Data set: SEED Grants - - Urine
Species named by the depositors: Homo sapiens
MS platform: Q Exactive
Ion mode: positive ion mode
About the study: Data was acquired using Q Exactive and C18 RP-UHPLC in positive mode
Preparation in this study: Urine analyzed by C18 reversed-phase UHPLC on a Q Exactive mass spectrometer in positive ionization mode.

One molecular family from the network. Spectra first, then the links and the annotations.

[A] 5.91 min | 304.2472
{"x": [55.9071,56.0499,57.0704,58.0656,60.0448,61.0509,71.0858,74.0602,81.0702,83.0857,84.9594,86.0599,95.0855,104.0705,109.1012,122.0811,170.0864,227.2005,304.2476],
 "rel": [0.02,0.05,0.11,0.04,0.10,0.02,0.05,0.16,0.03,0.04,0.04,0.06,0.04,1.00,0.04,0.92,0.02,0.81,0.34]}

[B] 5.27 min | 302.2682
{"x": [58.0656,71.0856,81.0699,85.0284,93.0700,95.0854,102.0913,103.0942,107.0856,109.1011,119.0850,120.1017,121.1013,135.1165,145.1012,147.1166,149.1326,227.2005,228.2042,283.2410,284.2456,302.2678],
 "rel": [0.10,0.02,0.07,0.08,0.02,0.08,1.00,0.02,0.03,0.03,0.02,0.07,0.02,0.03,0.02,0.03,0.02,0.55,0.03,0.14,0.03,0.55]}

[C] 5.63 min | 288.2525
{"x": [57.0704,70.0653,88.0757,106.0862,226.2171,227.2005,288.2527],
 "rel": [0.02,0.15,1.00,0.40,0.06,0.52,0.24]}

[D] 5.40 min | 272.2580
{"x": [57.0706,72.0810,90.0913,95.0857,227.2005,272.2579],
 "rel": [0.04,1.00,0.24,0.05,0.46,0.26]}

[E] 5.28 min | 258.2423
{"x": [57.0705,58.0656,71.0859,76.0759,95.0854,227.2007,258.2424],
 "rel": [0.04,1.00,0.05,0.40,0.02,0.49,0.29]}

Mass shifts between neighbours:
C vs D: delta m/z 15.9945, +O
C vs E: delta m/z 30.0102, +CH2O
A vs C: delta m/z 15.9947, +O
B vs C: delta m/z 14.0157, +CH2

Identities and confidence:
C: [M+H]+ of Lauryl diethanolamide (C16H33NO3); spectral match. C(C)CCCCCCCCCC(=O)N(CCO)CCO Branching and double-bond position are not determined by this spectrum.
D: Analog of Lauryl diethanolamide (CCCCCCCCCCCC(=O)N(CCO)CCO); mass difference -15.9949, -O. Formula C16H33NO2, [M+H]+. Suggests one oxygen fewer (a deoxy form). The scaffold is a hypothesis.
E: C15H32NO2+; most likely C15H31NO2 as [M+H]+. No structure assigned. Likely class: Fatty Acyls.
A: Level 3: related to the [M+H]+ ion of Lauryl diethanolamide, CCCCCCCCCCCC(=O)N(CCO)CCO, with +O (+15.9949 Da). Ion C16H34NO4+, neutral C16H33NO4. Probably an extra oxygen (hydroxylated or oxidized form); the site is not known. The link is tentative.
B: Composition C17H36NO3+; not identified further. Likely class: Fatty Acyls.
